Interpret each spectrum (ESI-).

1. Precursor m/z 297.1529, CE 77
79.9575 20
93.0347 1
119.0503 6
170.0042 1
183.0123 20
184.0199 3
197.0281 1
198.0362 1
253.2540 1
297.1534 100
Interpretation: Ion formula C16H25O3S-; adduct and structure open. Likely class: Benzene and substituted derivatives. May be an in-source fragment. (p = 1.00). Elutes at 48 s.
Assigned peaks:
- m/z 297.1534 C16H25O3S- precursor
- m/z 197.0281 C9H9O3S-
- m/z 184.0199 C8H8O3S-•
- m/z 183.0123 C8H7O3S-
- m/z 119.0503 C8H7O-
- m/z 93.0347 C6H5O-

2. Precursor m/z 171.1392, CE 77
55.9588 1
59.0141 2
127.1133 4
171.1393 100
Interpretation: C10H19O2-; most likely C10H20O2 as [M-H]-. No structure assigned. (p = 0.91). Elutes at 53 s.
Assigned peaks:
- m/z 171.1393 C10H19O2- precursor
- m/z 127.1133 C8H15O- loss of C2H4O
- m/z 59.0141 C2H3O2-
Structure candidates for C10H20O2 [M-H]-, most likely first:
- 11% CCCCCC(CC)OC(C)=O
- 89% something else

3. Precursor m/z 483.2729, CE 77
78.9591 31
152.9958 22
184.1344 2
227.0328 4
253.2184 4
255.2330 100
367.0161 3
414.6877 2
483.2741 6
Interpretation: lysophosphatidylglycerol; LPG 16:0; C22H45O9P; [M-H]-. Elutes at 54 s.
Assigned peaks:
- m/z 483.2741 C22H44O9P- precursor
- m/z 255.2330 C16H31O2-
- m/z 152.9958 C3H6O5P-
- m/z 78.9591 O3P-

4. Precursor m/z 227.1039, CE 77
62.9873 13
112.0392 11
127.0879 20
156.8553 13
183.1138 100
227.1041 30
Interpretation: C10H15N2O4-; most likely C10H16N2O4 as [M-H]-. No structure assigned. Likely class: Carboxylic acids and derivatives. (p = 0.97). Elutes at 299 s.
Assigned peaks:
- m/z 227.1041 C10H15N2O4- precursor
- m/z 183.1138 C9H15N2O2- loss of CO2
- m/z 127.0879 C6H11N2O-
Structure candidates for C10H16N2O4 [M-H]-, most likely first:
- 8% Pyroglutamylvaline, CC(C)C(NC(=O)C1CCC(=O)N1)C(=O)O
- 5% CC(C)C(N)C(=O)N1C(=O)CCC1C(=O)O
- 3% 1-[2-(propanoylamino)acetyl]pyrrolidine-2-carboxylic acid, CCC(=O)NCC(=O)N1CCCC1C(=O)O (in silico)
- 84% something else

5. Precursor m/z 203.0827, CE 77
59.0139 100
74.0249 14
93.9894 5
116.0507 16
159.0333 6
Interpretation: C11H11N2O2-; most likely C11H12N2O2 as [M-H]-. No structure assigned. (p = 0.96). Elutes at 353 s.
Assigned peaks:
- m/z 116.0507 C8H6N- loss of C3H5NO2
- m/z 74.0249 C2H4NO2-
- m/z 59.0139 C2H3O2-
Structure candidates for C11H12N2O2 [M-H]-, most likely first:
- 10% Tryptophan, NC(Cc1c[nH]c2ccccc12)C(=O)O
- 90% something else

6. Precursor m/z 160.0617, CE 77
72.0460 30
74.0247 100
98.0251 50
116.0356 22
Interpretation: Ion formula C6H10NO4-; adduct and structure open. Likely class: Carboxylic acids and derivatives. (p = 1.00). Elutes at 394 s.
Assigned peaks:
- m/z 116.0356 C4H6NO3- loss of C2H4O
- m/z 98.0251 C4H4NO2- loss of C2H6O2
- m/z 74.0247 C2H4NO2- loss of C4H6O2
- m/z 72.0460 C3H6NO- loss of C3H4O3

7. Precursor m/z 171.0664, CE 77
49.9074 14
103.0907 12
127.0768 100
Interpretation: C8H11O4-; most likely C8H12O4 as [M-H]-. No structure assigned. (p = 0.94). Elutes at 419 s.
Assigned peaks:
- m/z 127.0768 C7H11O2- loss of CO2
Structure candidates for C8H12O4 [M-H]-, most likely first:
- 30% 1,4-Cyclohexanedicarboxylic acid, O=C(O)C1CCC(C(=O)O)CC1
- 70% something else

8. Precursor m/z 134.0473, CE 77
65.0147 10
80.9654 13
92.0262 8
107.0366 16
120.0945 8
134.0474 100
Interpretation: Ion formula C5H4N5-; adduct and structure open. (p = 1.00). Elutes at 502 s.
Assigned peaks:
- m/z 134.0474 C5H4N5- precursor
- m/z 107.0366 C4H3N4- loss of HCN
- m/z 92.0262 C4H2N3- loss of CH2N2
- m/z 65.0147 C3HN2- loss of C2H3N3

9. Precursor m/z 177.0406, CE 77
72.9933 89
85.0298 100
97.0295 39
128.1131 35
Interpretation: Ion formula C6H9O6-; adduct and structure open. (p = 1.00). Elutes at 685 s.
Assigned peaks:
- m/z 97.0295 C5H5O2- loss of CH4O4
- m/z 85.0298 C4H5O2- loss of C2H4O4
- m/z 72.9933 C2HO3-

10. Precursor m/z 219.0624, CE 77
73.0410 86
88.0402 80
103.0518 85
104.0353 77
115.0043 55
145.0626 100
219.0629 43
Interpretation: Ion formula C7H11N2O6-; adduct and structure open. Likely class: Carboxylic acids and derivatives. (p = 1.00). Elutes at 771 s.
Assigned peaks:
- m/z 219.0629 C7H11N2O6- precursor
- m/z 145.0626 C5H9N2O3- loss of C2H2O3
- m/z 115.0043 C4H3O4-
- m/z 104.0353 C3H6NO3-
- m/z 103.0518 C3H7N2O2-
- m/z 88.0402 C3H6NO2-
- m/z 73.0410 C2H5N2O-

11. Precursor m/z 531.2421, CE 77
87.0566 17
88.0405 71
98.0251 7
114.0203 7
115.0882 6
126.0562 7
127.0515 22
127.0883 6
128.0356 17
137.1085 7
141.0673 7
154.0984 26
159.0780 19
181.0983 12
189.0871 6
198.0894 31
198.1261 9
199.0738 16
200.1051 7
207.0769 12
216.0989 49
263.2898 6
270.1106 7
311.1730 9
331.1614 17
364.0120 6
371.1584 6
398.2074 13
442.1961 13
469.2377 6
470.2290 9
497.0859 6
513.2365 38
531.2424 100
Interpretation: Ion formula C21H35N6O10-; adduct and structure open. Likely class: Carboxylic acids and derivatives. (p = 0.99). Elutes at 804 s.
Assigned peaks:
- m/z 531.2424 C21H35N6O10- precursor
- m/z 371.1584 C15H23N4O7-
- m/z 311.1730 C14H23N4O4-
- m/z 270.1106 C11H16N3O5-
- m/z 216.0989 C8H14N3O4-
- m/z 207.0769 C10H11N2O3-
- m/z 200.1051 C8H14N3O3-
- m/z 199.0738 C9H7N6-
- m/z 181.0983 C9H13N2O2-
- m/z 159.0780 C6H11N2O3-
- m/z 154.0984 C7H12N3O-
- m/z 141.0673 C6H9N2O2-
- m/z 137.1085 C8H13N2-
- m/z 128.0356 C5H6NO3-
- m/z 127.0883 C6H11N2O-
- m/z 127.0515 C5H7N2O2-
- m/z 126.0562 C6H8NO2-
- m/z 115.0882 C5H11N2O-
- m/z 114.0203 C4H4NO3-
- m/z 98.0251 C4H4NO2-
- m/z 88.0405 C3H6NO2-
- m/z 87.0566 C3H7N2O-

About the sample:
Sample origin: Escherichia coli
Mass spectrometer: Thermo Orbitrap Exploris 240
Preparation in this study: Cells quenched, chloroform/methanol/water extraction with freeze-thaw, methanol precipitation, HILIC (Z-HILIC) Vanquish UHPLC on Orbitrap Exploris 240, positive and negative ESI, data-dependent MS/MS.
Strain: clinical isolate
Material: bacterial cell pellet
Dose: 4x MIC
Time: 2 h
Title: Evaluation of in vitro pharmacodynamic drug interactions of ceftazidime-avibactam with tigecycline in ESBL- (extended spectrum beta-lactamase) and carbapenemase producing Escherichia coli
